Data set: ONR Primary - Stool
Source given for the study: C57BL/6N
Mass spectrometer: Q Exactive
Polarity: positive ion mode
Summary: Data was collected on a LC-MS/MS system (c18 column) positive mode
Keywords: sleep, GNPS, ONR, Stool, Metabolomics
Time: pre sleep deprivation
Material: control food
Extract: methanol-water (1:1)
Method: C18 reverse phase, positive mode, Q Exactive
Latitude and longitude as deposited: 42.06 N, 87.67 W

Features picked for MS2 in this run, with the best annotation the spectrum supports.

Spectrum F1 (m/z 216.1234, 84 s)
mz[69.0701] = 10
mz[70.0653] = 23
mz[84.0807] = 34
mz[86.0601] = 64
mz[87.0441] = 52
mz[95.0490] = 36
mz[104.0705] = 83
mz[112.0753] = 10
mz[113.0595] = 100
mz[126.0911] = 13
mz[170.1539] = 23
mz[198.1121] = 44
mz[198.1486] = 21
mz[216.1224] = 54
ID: Ion formula C10H18NO4+; adduct and structure open.
Possible structures (probability): Fuscoatramide, CC(=CC(=O)NCCCC(=O)O)CCO as [M+H]+ (8%) | Hopantenic acid, CC(C)(CO)C(O)C(=O)NCCCC(=O)O as [M+H-H2O]+ (6%) | none of these (86%)
Annotated peaks: 69.0701 C5H9+ loss of C5H9NO4 | 70.0653 C4H8N+ loss of C6H10O4 | 84.0807 C5H10N+ loss of C5H8O4 | 86.0601 C4H8NO+ loss of C6H10O3 | 87.0441 C4H7O2+ loss of C6H11NO2 | 95.0490 C6H7O+ loss of C4H11NO3 | 104.0705 C4H10NO2+ loss of C6H8O2 | 112.0753 C6H10NO+ loss of C4H8O3 | 113.0595 C6H9O2+ loss of C4H9NO2 | 126.0911 C7H12NO+ loss of C3H6O3 | 198.1121 C10H16NO3+ loss of H2O | 216.1224 precursor

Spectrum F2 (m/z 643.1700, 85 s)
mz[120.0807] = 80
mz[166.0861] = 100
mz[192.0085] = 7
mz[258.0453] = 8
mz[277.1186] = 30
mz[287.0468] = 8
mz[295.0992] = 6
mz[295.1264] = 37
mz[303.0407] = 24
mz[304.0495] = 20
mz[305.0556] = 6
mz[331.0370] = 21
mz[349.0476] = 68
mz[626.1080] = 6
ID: Unassigned.

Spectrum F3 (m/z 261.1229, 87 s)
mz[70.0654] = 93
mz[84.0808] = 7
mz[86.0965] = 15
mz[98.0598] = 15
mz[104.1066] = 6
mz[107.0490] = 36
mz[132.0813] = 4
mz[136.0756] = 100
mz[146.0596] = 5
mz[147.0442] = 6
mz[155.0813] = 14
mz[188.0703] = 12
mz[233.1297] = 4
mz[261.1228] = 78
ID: [M+H]+ of C14H16N2O3. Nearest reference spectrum cyclo(tyrosyl-prolyl), O=C1C(Cc2ccc(O)cc2)N=C(O)C2CCCN12; the fit is partial, so an isomer is as likely.
Annotated peaks: 70.0654 C4H8N+ loss of C10H9NO3 | 98.0598 C5H8NO+ loss of C9H9NO2 | 107.0490 C7H7O+ loss of C7H10N2O2 | 136.0756 C8H10NO+ loss of C6H7NO2 | 147.0442 C9H7O2+ loss of C5H10N2O | 155.0813 C7H11N2O2+ loss of C7H6O | 261.1228 precursor

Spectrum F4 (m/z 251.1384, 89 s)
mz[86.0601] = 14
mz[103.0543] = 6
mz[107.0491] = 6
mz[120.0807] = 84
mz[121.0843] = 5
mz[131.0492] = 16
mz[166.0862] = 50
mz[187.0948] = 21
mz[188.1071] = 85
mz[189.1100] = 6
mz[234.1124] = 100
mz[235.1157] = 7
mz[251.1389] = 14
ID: Likely formula C13H18N2O3 ([M+H]+, ion C13H19N2O3+). Class: Carboxylic acids and derivatives.
Possible structures for C13H18N2O3 [M+H]+ (probability): 2-(4-aminobutanoylamino)-3-phenylpropanoic acid, NCCCC(=O)NC(Cc1ccccc1)C(=O)O (in silico) (21%) | none of these (79%)
Annotated peaks: 86.0601 C4H8NO+ loss of C9H11NO2 | 103.0543 C8H7+ loss of C5H12N2O3 | 107.0491 C7H7O+ loss of C6H12N2O2 | 120.0807 C8H10N+ loss of C5H9NO3 | 131.0492 C9H7O+ loss of C4H12N2O2 | 166.0862 C9H12NO2+ loss of C4H7NO | 188.1071 C12H14NO+ loss of CH5NO2 | 234.1124 C13H16NO3+ loss of NH3 | 251.1389 precursor

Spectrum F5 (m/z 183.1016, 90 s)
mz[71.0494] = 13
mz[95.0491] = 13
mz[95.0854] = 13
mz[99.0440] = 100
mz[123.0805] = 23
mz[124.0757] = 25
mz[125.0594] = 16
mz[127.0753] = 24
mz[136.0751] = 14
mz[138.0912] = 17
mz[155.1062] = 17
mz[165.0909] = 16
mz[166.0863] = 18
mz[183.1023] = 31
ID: Ion formula C10H15O3+; adduct and structure open.
Annotated peaks: 71.0494 C4H7O+ loss of C6H8O2 | 95.0491 C6H7O+ loss of C4H8O2 | 95.0854 C7H11+ loss of C3H4O3 | 99.0440 C5H7O2+ loss of C5H8O | 123.0805 C8H11O+ loss of C2H4O2 | 125.0594 C7H9O2+ loss of C3H6O | 127.0753 C7H11O2+ loss of C3H4O | 155.1062 C9H15O2+ loss of CO | 165.0909 C10H13O2+ loss of H2O | 183.1023 precursor

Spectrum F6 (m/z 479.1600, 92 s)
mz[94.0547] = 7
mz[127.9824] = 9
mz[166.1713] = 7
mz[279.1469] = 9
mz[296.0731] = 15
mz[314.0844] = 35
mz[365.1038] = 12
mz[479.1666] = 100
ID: Unassigned.

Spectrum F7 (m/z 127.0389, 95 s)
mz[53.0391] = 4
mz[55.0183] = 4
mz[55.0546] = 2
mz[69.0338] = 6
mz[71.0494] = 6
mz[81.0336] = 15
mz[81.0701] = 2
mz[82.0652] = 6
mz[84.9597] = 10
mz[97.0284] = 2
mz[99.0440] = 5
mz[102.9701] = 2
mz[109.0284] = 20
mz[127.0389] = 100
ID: Ion formula C6H7O3+; adduct and structure open.
Annotated peaks: 53.0391 C4H5+ loss of C2H2O3 | 55.0183 C3H3O+ loss of C3H4O2 | 55.0546 C4H7+ loss of C2O3 | 69.0338 C4H5O+ loss of C2H2O2 | 71.0494 C4H7O+ loss of C2O2 | 81.0336 C5H5O+ loss of CH2O2 | 97.0284 C5H5O2+ loss of CH2O | 99.0440 C5H7O2+ loss of CO | 109.0284 C6H5O2+ loss of H2O | 127.0389 precursor

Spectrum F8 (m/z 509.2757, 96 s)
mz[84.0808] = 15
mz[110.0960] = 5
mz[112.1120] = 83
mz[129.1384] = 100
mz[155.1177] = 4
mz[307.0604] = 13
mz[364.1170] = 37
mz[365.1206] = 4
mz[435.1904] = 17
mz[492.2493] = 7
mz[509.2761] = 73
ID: Likely formula C28H36N4O5 ([M+H]+, ion C28H37N4O5+).
Annotated peaks: 84.0808 C5H10N+ | 110.0960 C7H12N+ | 112.1120 C7H14N+ | 129.1384 C7H17N2+ | 155.1177 C8H15N2O+ | 307.0604 C18H11O5+ | 364.1170 C21H18NO5+ loss of C7H19N3 | 435.1904 C25H27N2O5+ loss of C3H10N2 | 492.2493 C28H34N3O5+ loss of NH3 | 509.2761 precursor

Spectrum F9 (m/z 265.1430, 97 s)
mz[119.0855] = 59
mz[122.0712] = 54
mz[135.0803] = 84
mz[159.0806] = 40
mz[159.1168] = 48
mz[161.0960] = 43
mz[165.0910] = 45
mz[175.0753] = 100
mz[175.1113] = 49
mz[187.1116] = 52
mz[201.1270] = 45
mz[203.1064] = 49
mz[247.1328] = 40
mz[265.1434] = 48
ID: The ion is best explained as C15H21O4+.
Annotated peaks: 119.0855 C9H11+ loss of C6H10O4 | 135.0803 C9H11O+ loss of C6H10O3 | 159.0806 C11H11O+ loss of C4H10O3 | 159.1168 C12H15+ loss of C3H6O4 | 161.0960 C11H13O+ loss of C4H8O3 | 165.0910 C10H13O2+ loss of C5H8O2 | 175.0753 C11H11O2+ loss of C4H10O2 | 175.1113 C12H15O+ loss of C3H6O3 | 187.1116 C13H15O+ loss of C2H6O3 | 201.1270 C14H17O+ loss of CH2O2 + H2O | 203.1064 C13H15O2+ loss of C2H6O2 | 247.1328 C15H19O3+ loss of H2O | 265.1434 precursor

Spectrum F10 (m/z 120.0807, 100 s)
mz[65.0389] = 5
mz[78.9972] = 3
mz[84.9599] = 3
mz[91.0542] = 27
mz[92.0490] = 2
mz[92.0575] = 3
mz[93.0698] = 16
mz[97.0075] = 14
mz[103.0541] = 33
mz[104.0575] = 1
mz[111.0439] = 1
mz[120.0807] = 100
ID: Ion formula C8H10N+; adduct and structure open.
Annotated peaks: 65.0389 C5H5+ loss of C3H5N | 91.0542 C7H7+ loss of CH3N | 92.0490 C6H6N+ loss of C2H4 | 93.0698 C7H9+ loss of HCN | 103.0541 C8H7+ loss of NH3 | 120.0807 precursor

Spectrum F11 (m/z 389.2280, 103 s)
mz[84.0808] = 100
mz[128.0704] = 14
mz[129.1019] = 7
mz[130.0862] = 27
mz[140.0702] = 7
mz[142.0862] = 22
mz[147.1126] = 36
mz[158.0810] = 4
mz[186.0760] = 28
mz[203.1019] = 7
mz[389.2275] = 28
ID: Likely formula C18H32N2O7 ([M+H]+, ion C18H33N2O7+). Class: Carboxylic acids and derivatives.
Annotated peaks: 84.0808 C5H10N+ | 128.0704 C6H10NO2+ | 129.1019 C6H13N2O+ | 130.0862 C6H12NO2+ | 140.0702 C7H10NO2+ | 142.0862 C7H12NO2+ | 147.1126 C6H15N2O2+ | 158.0810 C7H12NO3+ | 186.0760 C8H12NO4+ | 203.1019 C8H15N2O4+ loss of C10H18O3 | 389.2275 precursor

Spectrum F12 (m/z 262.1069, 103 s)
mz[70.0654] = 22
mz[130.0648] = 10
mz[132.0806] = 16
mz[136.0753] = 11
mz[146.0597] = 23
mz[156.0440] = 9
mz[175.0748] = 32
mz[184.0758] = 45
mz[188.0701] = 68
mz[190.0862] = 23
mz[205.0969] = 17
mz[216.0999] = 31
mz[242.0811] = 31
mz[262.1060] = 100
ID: Formula C14H15NO4 ([M+H]+), rings plus double bonds: 8. No structure assigned.
Annotated peaks: 70.0654 C4H8N+ loss of C10H8O4 | 130.0648 C9H8N+ loss of C5H8O4 | 132.0806 C9H10N+ loss of C5H6O4 | 136.0753 C8H10NO+ loss of C6H6O3 | 146.0597 C9H8NO+ loss of C5H8O3 | 156.0440 C10H6NO+ loss of C4H10O3 | 175.0748 C11H11O2+ loss of C3H5NO2 | 184.0758 C12H10NO+ loss of C2H6O3 | 188.0701 C11H10NO2+ loss of C3H6O2 | 190.0862 C11H12NO2+ loss of C3H4O2 | 262.1060 precursor

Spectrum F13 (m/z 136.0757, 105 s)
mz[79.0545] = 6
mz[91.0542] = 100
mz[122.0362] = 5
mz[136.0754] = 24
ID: Ion formula C8H10NO+; adduct and structure open.
Annotated peaks: 79.0545 C6H7+ loss of C2H3NO | 91.0542 C7H7+ loss of CH3NO | 136.0754 precursor

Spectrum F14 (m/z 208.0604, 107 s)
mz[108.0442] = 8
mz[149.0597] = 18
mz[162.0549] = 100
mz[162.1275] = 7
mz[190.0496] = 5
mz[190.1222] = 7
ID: Ion formula C10H10NO4+; adduct and structure open.
Annotated peaks: 108.0442 C6H6NO+ loss of C4H4O3 | 149.0597 C9H9O2+ loss of CHNO2 | 162.0549 C9H8NO2+ loss of CH2O2 | 190.0496 C10H8NO3+ loss of H2O

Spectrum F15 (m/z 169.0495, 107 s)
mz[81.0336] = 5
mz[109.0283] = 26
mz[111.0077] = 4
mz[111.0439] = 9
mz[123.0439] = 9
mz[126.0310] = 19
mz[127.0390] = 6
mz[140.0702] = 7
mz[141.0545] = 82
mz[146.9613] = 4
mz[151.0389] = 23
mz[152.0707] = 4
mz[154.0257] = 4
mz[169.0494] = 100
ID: Ion formula C8H9O4+; adduct and structure open.
Annotated peaks: 81.0336 C5H5O+ loss of C3H4O3 | 109.0283 C6H5O2+ loss of C2H4O2 | 111.0077 C5H3O3+ loss of C3H6O | 111.0439 C6H7O2+ loss of C2H2O2 | 123.0439 C7H7O2+ loss of CH2O2 | 126.0310 C6H6O3+• | 127.0390 C6H7O3+ loss of C2H2O | 141.0545 C7H9O3+ loss of CO | 151.0389 C8H7O3+ loss of H2O | 169.0494 precursor

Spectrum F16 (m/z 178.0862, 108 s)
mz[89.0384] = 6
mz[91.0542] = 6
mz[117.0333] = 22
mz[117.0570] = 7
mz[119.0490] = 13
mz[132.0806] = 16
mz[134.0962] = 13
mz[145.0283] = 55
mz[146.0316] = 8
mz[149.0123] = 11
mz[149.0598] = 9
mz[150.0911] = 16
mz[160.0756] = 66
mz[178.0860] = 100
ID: Ion formula C10H12NO2+; adduct and structure open.
Annotated peaks: 89.0384 C7H5+ loss of C3H7NO2 | 91.0542 C7H7+ loss of C3H5NO2 | 117.0333 C8H5O+ loss of C2H7NO | 117.0570 C8H7N+• | 119.0490 C8H7O+ loss of C2H5NO | 132.0806 C9H10N+ loss of CH2O2 | 134.0962 C9H12N+ loss of CO2 | 149.0598 C9H9O2+ loss of CH3N | 150.0911 C9H12NO+ loss of CO | 160.0756 C10H10NO+ loss of H2O | 178.0860 precursor

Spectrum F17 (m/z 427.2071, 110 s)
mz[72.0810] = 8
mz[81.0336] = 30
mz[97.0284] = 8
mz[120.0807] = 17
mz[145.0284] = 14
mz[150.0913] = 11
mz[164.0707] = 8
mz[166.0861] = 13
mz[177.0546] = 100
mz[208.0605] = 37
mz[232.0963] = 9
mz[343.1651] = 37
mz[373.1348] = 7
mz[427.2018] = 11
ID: Likely formula C20H30N2O8 ([M+H]+, ion C20H31N2O8+).
Possible structures for C20H30N2O8 [M+H]+ (probability): COc1cc(C=CC(=O)NCCCCNCC(=O)C(O)C(O)C(O)CO)ccc1O (in silico) (18%) | none of these (82%)
Annotated peaks: 72.0810 C4H10N+ | 81.0336 C5H5O+ | 97.0284 C5H5O2+ | 120.0807 C8H10N+ | 145.0284 C9H5O2+ | 150.0913 C9H12NO+ | 164.0707 C9H10NO2+ | 166.0861 C9H12NO2+ | 177.0546 C10H9O3+ | 208.0605 C10H10NO4+ | 232.0963 C13H14NO3+ loss of C7H17NO5 | 343.1651 C19H23N2O4+ loss of CH8O4

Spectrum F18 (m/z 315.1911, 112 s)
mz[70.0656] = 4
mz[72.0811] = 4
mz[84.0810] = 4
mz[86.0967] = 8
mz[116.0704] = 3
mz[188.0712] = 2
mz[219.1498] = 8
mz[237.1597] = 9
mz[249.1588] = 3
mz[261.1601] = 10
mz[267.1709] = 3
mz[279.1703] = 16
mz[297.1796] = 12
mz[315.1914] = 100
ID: Ion formula C15H27N2O5+; adduct and structure open.
Annotated peaks: 70.0656 C4H8N+ | 72.0811 C4H10N+ | 84.0810 C5H10N+ | 86.0967 C5H12N+ | 116.0704 C5H10NO2+ loss of C10H17NO3 | 219.1498 C13H19N2O+ loss of C2H8O4 | 237.1597 C13H21N2O2+ loss of C2H6O3 | 249.1588 C14H21N2O2+ loss of CH6O3 | 261.1601 C15H21N2O2+ loss of 3 H2O | 267.1709 C14H23N2O3+ loss of CH4O2 | 279.1703 C15H23N2O3+ loss of 2 H2O | 315.1914 precursor

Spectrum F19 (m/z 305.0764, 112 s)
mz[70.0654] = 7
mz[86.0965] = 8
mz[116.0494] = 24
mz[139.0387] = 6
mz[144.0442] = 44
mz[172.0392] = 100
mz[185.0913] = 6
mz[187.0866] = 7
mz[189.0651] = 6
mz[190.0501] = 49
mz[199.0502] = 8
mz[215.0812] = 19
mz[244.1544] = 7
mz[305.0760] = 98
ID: Likely formula C14H12N2O6 ([M+H]+, ion C14H13N2O6+). Class: Carboxylic acids and derivatives.
Possible structures for C14H12N2O6 [M+H]+ (probability): 2-(2-oxo-1,2-dihydroquinoline-4-carboxamido)succinic acid, O=C(O)CC(NC(=O)c1cc(O)nc2ccccc12)C(=O)O (14%) | none of these (86%)
Annotated peaks: 70.0654 C4H8N+ | 116.0494 C8H6N+ loss of C6H7NO6 | 139.0387 C7H7O3+ loss of C7H6N2O3 | 144.0442 C9H6NO+ loss of C5H7NO5 | 172.0392 C10H6NO2+ loss of C4H7NO4 | 187.0866 C11H11N2O+ loss of C3H2O5 | 189.0651 C10H9N2O2+ loss of C4H4O4 | 190.0501 C10H8NO3+ loss of C4H5NO3 | 199.0502 C11H7N2O2+ loss of C3H6O4 | 215.0812 C12H11N2O2+ loss of C2H2O4 | 305.0760 precursor

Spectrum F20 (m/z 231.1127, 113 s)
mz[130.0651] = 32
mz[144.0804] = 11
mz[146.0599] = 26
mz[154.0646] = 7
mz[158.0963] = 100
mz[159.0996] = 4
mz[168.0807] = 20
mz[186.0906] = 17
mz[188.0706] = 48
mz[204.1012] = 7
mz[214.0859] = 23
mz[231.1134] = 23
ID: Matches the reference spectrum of Tetrahydroharman-3-carboxylic acid. Formula C13H14N2O2, ion [M+H]+, structure CC1NC(C(=O)O)Cc2c1[nH]c1ccccc21. Stereochemistry is not determined.
Annotated peaks: 130.0651 C9H8N+ indolylmethyl (quinolinium) | 144.0804 C10H10N+ loss of C3H5NO2 | 146.0599 C9H8NO+ loss of C4H7NO | 154.0646 C11H8N+ loss of C2H7NO2 | 158.0963 C11H12N+ loss of C2H3NO2 | 168.0807 C12H10N+ loss of CH5NO2 | 188.0706 C11H10NO2+ loss of C2H5N | 214.0859 C13H12NO2+ loss of NH3 | 231.1134 precursor

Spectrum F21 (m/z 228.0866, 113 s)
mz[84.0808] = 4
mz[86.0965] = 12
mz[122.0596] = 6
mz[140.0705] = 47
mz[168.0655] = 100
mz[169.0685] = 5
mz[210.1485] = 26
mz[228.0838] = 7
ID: Ion formula C10H14NO5+; adduct and structure open.
Annotated peaks: 84.0808 C5H10N+ loss of C5H4O5 | 122.0596 C7H8NO+ loss of C3H6O4 | 140.0705 C7H10NO2+ loss of C3H4O3 | 168.0655 C8H10NO3+ loss of C2H4O2 | 228.0838 precursor

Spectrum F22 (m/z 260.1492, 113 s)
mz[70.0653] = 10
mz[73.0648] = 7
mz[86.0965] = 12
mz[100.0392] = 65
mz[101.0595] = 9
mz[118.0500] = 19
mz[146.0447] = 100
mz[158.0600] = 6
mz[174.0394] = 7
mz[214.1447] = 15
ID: Likely formula C12H21NO5 ([M+H]+, ion C12H22NO5+). Class: Carboxylic acids and derivatives.
Possible structures for C12H21NO5 [M+H]+ (probability): CCCCCC(=O)CC(NC(C)C(=O)O)C(=O)O (in silico) (20%) | none of these (80%)
Annotated peaks: 70.0653 C4H8N+ loss of C8H14O5 | 73.0648 C4H9O+ loss of C8H13NO4 | 86.0965 C5H12N+ loss of C7H10O5 | 100.0392 C4H6NO2+ loss of C8H16O3 | 101.0595 C5H9O2+ loss of C7H13NO3 | 118.0500 C4H8NO3+ loss of C8H14O2 | 146.0447 C5H8NO4+ loss of C7H14O | 158.0600 C10H8NO+ loss of C2H14O4 | 174.0394 C6H8NO5+ loss of C6H14

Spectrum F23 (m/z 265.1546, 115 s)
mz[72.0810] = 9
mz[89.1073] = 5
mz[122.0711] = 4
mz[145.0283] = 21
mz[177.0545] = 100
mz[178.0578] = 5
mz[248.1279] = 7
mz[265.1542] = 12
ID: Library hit: Feruloylputrescine; C14H20N2O3; [M+H]+; COc1cc(C=CC(=O)NCCCCN)ccc1O. Regioisomers cannot be ruled out by MS2. Compound class: Phenylpropanoids and polyketides > Cinnamic acids and derivatives.
Annotated peaks: 72.0810 C4H10N+ from *CCCCN | 89.1073 C4H13N2+ from *NCCCCN | 145.0283 C9H5O2+ loss of C5H16N2O | 177.0545 C10H9O3+ feruloyl acylium | 248.1279 C14H18NO3+ loss of NH3 | 265.1542 precursor

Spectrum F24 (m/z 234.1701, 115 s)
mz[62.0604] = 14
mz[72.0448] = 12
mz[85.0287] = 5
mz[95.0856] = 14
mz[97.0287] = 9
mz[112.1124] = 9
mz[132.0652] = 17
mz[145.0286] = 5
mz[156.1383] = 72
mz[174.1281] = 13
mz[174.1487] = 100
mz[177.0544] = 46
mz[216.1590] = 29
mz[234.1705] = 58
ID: Likely formula C11H23NO4 ([M+H]+, ion C11H24NO4+).
Possible structures for C11H23NO4 [M+H]+ (probability): CCCCCC(O)C(CC(=O)O)NCCO (in silico) (10%) | none of these (90%)
Annotated peaks: 62.0604 C2H8NO+ loss of C9H16O3 | 72.0448 C3H6NO+ loss of C8H18O3 | 85.0287 C4H5O2+ loss of C7H19NO2 | 95.0856 C7H11+ loss of C4H13NO4 | 97.0287 C5H5O2+ loss of C6H19NO2 | 112.1124 C7H14N+ loss of C4H10O4 | 132.0652 C5H10NO3+ loss of C6H14O | 156.1383 C9H18NO+ loss of C2H6O3 | 174.1487 C9H20NO2+ loss of C2H4O2 | 216.1590 C11H22NO3+ loss of H2O | 234.1705 precursor

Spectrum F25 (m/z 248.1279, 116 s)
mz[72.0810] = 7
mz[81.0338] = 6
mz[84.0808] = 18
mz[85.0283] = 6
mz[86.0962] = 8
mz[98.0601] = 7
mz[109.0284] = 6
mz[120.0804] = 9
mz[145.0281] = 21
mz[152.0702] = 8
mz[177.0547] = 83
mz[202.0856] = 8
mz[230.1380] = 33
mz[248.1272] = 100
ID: Ion formula C14H18NO3+; adduct and structure open. Class: Cinnamic acids and derivatives.
Possible structures for C14H17NO3 [M+H]+ (probability): COc1cc(C=CC(=O)N2CCCC2)ccc1O (45%) | none of these (55%)
Annotated peaks: 72.0810 C4H10N+ loss of C10H8O3 | 81.0338 C5H5O+ loss of C9H13NO2 | 84.0808 C5H10N+ loss of C9H8O3 | 85.0283 C4H5O2+ loss of C10H13NO | 86.0962 C5H12N+ loss of C9H6O3 | 98.0601 C5H8NO+ loss of C9H10O2 | 109.0284 C6H5O2+ loss of C8H13NO | 120.0804 C8H10N+ loss of C6H8O3 | 145.0281 C9H5O2+ loss of C5H13NO | 152.0702 C8H10NO2+ loss of C6H8O | 177.0547 C10H9O3+ loss of C4H9N | 202.0856 C12H12NO2+ loss of C2H6O | 248.1272 precursor

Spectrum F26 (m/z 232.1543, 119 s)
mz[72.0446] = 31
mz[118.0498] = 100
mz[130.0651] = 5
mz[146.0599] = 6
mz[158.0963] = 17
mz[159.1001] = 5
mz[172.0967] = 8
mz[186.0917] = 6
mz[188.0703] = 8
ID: Best ion formula, uncertain: C11H22NO4+.
Annotated peaks: 72.0446 C3H6NO+ loss of C8H16O3 | 118.0498 C4H8NO3+ loss of C7H14O | 130.0651 C9H8N+ loss of C2H14O4 | 172.0967 C8H14NO3+ loss of C3H8O

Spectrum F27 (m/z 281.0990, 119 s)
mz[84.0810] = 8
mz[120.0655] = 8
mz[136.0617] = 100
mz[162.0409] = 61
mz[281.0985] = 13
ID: Likely formula C10H12N6O4 ([M+H]+, ion C10H13N6O4+).
Possible structures for C10H12N6O4 [M+H]+ (probability): 3-hydroxy-2-(7H-purin-6-ylcarbamoylamino)butanoic acid, CC(O)C(NC(=O)Nc1ncnc2nc[nH]c12)C(=O)O (45%) | none of these (55%)
Annotated peaks: 84.0810 C5H10N+ loss of C5H3N5O4 | 120.0655 C4H10NO3+ loss of C6H3N5O | 136.0617 C5H6N5+ loss of C5H7NO4 | 162.0409 C6H4N5O+ loss of C4H9NO3 | 281.0985 precursor

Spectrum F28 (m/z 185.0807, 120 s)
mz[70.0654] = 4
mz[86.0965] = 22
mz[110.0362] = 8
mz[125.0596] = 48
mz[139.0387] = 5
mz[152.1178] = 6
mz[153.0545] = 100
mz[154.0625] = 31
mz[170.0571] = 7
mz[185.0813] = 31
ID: Putatively 3,4,5-Trimethoxyphenol (C9H12O4, [M+H]+): COc1c(OC)cc(O)cc1OC.
Annotated peaks: 125.0596 C7H9O2+ loss of C2H4O2 | 139.0387 C7H7O3+ loss of C2H6O | 153.0545 C8H9O3+ loss of CH4O | 154.0625 C8H10O3+• | 185.0813 precursor

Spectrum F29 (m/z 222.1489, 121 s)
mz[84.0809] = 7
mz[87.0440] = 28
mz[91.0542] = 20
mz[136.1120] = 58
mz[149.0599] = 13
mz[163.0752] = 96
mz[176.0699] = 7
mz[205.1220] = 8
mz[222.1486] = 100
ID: Ion formula C13H20NO2+; adduct and structure open.
Annotated peaks: 84.0809 C5H10N+ loss of C8H10O2 | 87.0440 C4H7O2+ loss of C9H13N | 91.0542 C7H7+ loss of C6H13NO2 | 136.1120 C9H14N+ loss of C4H6O2 | 149.0599 C9H9O2+ loss of C4H11N | 163.0752 C10H11O2+ loss of C3H9N | 205.1220 C13H17O2+ loss of NH3 | 222.1486 precursor

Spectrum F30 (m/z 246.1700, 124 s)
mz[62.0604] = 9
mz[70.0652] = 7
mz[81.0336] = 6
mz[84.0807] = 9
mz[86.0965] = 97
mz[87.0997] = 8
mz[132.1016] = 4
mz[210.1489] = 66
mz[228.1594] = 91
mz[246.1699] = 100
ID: Ion formula C12H24NO4+; adduct and structure open.
Annotated peaks: 62.0604 C2H8NO+ loss of C10H16O3 | 70.0652 C4H8N+ loss of C8H16O4 | 81.0336 C5H5O+ loss of C7H19NO3 | 84.0807 C5H10N+ loss of C7H14O4 | 86.0965 C5H12N+ loss of C7H12O4 | 132.1016 C6H14NO2+ loss of C6H10O2 | 210.1489 C12H20NO2+ loss of 2 H2O | 228.1594 C12H22NO3+ loss of H2O | 246.1699 precursor

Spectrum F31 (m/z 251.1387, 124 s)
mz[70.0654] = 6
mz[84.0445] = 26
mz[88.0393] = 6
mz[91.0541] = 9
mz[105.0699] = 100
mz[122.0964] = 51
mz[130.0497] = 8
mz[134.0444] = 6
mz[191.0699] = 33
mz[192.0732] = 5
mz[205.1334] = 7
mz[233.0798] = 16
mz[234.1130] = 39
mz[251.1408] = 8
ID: Likely formula C13H18N2O3 ([M+H]+, ion C13H19N2O3+). Class: Carboxylic acids and derivatives.
Possible structures for C13H18N2O3 [M+H]+ (probability): 2-amino-5-oxo-5-(2-phenylethylamino)pentanoic acid, NC(CCC(=O)NCCc1ccccc1)C(=O)O (in silico) (23%) | none of these (77%)
Annotated peaks: 70.0654 C4H8N+ loss of C9H11NO3 | 84.0445 C4H6NO+ loss of C9H13NO2 | 88.0393 C3H6NO2+ loss of C10H13NO | 91.0541 C7H7+ loss of C6H12N2O3 | 105.0699 C8H9+ loss of C5H10N2O3 | 122.0964 C8H12N+ loss of C5H7NO3 | 130.0497 C5H8NO3+ loss of C8H11N | 191.0699 C11H11O3+ loss of C2H8N2 | 205.1334 C12H17N2O+ loss of CH2O2 | 234.1130 C13H16NO3+ loss of NH3 | 251.1408 precursor

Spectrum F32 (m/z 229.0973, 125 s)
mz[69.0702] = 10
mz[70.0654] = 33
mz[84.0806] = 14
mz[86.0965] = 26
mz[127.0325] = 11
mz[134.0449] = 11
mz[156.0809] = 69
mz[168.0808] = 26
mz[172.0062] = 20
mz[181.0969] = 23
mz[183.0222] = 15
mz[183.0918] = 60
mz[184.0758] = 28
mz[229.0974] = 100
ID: Formula only (level 4): ion C13H13N2O2+; adduct uncertain.
Annotated peaks: 69.0702 C5H9+ loss of C8H4N2O2 | 70.0654 C4H8N+ loss of C9H5NO2 | 156.0809 C11H10N+ loss of C2H3NO2 | 168.0808 C12H10N+ loss of CH3NO2 | 183.0918 C12H11N2+ loss of CH2O2 | 184.0758 C12H10NO+ loss of CH3NO | 229.0974 precursor

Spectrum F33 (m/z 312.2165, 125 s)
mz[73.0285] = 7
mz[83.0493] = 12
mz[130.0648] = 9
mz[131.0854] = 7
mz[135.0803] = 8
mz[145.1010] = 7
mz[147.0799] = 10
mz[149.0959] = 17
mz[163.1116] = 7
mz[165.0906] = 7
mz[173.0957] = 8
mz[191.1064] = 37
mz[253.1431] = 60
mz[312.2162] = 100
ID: Likely formula C17H30NO4 ([M]+, ion C17H30NO4+).
Possible structures for C17H30NO4 [M]+ (probability): C[N+](C)(C)CCOC(=O)CC1CCC(=O)C1CC=CCCO (in silico) (11%) | none of these (89%)
Annotated peaks: 73.0285 C3H5O2+ | 83.0493 C5H7O+ | 130.0648 C9H8N+ loss of C8H22O4 | 131.0854 C10H11+ loss of C7H19NO4 | 135.0803 C9H11O+ loss of C8H19NO3 | 145.1010 C11H13+ loss of C6H17NO4 | 147.0799 C10H11O+ loss of C7H19NO3 | 149.0959 C10H13O+ loss of C7H17NO3 | 163.1116 C11H15O+ loss of C6H15NO3 | 165.0906 C10H13O2+ loss of C7H17NO2 | 253.1431 C14H21O4+ loss of C3H9N | 312.2162 precursor
